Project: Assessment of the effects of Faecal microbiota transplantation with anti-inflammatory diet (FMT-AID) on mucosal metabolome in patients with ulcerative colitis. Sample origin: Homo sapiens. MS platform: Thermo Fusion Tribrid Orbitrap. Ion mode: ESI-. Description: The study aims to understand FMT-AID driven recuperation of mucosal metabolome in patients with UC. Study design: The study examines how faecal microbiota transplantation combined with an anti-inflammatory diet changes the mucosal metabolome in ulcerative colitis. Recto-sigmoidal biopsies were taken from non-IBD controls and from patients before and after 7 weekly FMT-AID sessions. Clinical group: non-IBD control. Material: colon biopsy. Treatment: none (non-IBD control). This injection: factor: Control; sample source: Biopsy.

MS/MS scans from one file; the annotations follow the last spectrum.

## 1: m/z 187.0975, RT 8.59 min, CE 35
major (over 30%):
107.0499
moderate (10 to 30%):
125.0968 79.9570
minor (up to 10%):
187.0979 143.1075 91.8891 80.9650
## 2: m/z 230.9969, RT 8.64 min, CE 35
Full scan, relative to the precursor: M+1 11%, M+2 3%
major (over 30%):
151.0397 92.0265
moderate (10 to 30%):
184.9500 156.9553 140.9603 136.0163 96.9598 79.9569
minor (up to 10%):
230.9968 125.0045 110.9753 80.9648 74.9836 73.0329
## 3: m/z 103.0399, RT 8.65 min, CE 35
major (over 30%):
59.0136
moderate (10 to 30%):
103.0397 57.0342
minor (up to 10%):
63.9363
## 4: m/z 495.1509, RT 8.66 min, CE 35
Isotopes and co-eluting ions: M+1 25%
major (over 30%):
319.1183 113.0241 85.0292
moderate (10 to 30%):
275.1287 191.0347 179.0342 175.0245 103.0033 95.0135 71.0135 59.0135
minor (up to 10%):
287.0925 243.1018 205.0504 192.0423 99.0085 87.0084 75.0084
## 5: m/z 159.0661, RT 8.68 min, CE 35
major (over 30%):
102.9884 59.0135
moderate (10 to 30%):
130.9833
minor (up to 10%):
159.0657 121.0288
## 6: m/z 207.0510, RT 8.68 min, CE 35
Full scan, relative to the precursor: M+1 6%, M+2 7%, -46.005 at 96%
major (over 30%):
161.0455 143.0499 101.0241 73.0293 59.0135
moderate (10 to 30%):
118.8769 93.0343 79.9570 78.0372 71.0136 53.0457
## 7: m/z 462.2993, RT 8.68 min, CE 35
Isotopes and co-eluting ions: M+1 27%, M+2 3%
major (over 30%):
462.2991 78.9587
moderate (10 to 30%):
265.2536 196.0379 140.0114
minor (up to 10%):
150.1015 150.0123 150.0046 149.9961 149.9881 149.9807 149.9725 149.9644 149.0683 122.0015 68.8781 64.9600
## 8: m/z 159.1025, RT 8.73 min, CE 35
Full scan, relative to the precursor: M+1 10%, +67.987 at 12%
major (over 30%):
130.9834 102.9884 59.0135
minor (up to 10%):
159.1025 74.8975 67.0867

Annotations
1 (187.0975): C9H15O4-; most likely C9H16O4 as [M-H]-. No structure assigned.
Possible structures for C9H16O4 [M-H]- (probability): 3,4-dimethylheptanedioic acid, CC(CCC(=O)O)C(C)CC(=O)O 0.09; Azelaic acid, O=C(O)CCCCCCCC(=O)O 0.05; not listed 0.86
Peaks: 187.0979 = C9H15O4- (precursor); 143.1075 = C8H15O2- (CO2 lost); 125.0968 = C8H13O- (CH2O3 lost); 107.0499 = C7H7O- (C2H8O3 lost)
2 (230.9969): C8H7O6S-; most likely C8H8O6S as [M-H]-. No structure assigned.
Possible structures for C8H8O6S [M-H]- (probability): methyl-4-hydroxybenzoate O-sulfate, COC(=O)c1ccc(OS(=O)(=O)O)cc1 0.27; Vanillin-4-sulfate, COc1cc(C=O)ccc1OS(=O)(=O)O 0.04; COC(=O)c1cccc(OS(=O)(=O)O)c1 (in silico) 0.04; not listed 0.65
Peaks: 230.9968 = C8H7O6S- (precursor); 151.0397 = C8H7O3- (SO3 lost); 136.0163 = C7H4O3-•; 96.9598 = HO4S-; 92.0265 = C6H4O-•; 80.9648 = HO3S-
3 (103.0399): Composition C4H7O3-; not identified further.
Peaks: 103.0397 = C4H7O3- (precursor); 59.0136 = C2H3O2- (C2H4O lost); 57.0342 = C3H5O- (CH2O2 lost)
4 (495.1509): C23H27O12-; most likely C23H28O12 as [M-H]-. No structure assigned.
Possible structures for C23H28O12 [M-H]- (probability): mycophenolic acid glucuronide, COc1c(C)c2c(c(OC3OC(C(=O)O)C(O)C(O)C3O)c1CC=C(C)CCC(=O)O)C(=O)OC2 0.30; mycophenolic acid acyl glucuronide, COc1c(C)c2c(c(O)c1CC=C(C)CCC(=O)OC1OC(C(=O)O)C(O)C(O)C1O)C(=O)OC2 0.23; not listed 0.47
Peaks: 319.1183 = C17H19O6-; 287.0925 = C16H15O5-; 275.1287 = C16H19O4-; 205.0504 = C11H9O4-; 191.0347 = C10H7O4-; 179.0342 = C9H7O4-; 175.0245 = C6H7O6-; 113.0241 = C5H5O3-; 103.0033 = C3H3O4-; 99.0085 = C4H3O3-; 95.0135 = C5H3O2-; 87.0084 = C3H3O3-; 85.0292 = C4H5O2-; 75.0084 = C2H3O3-; 71.0135 = C3H3O2-; 59.0135 = C2H3O2-
5 (159.0661): Composition C7H11O4-; not identified further. (p = 0.93).
Peaks: 159.0657 = C7H11O4- (precursor); 59.0135 = C2H3O2-
6 (207.0510): Composition C7H11O7-; not identified further. (p = 1.00).
Peaks: 161.0455 = C6H9O5- (CH2O2 lost); 101.0241 = C4H5O3-; 93.0343 = C6H5O-; 73.0293 = C3H5O2-; 71.0136 = C3H3O2-; 59.0135 = C2H3O2-
7 (462.2993): Composition C23H45NO6P-; not identified further. (p = 1.00).
Peaks: 462.2991 = C23H45NO6P- (precursor); 265.2536 = C18H33O-; 196.0379 = C5H11NO5P-; 149.9961 = C3H5NO4P-; 140.0114 = C2H7NO4P-; 122.0015 = C2H5NO3P-; 78.9587 = O3P-
8 (159.1025): Composition C8H15O3-; not identified further.
Peaks: 159.1025 = C8H15O3- (precursor); 59.0135 = C2H3O2-
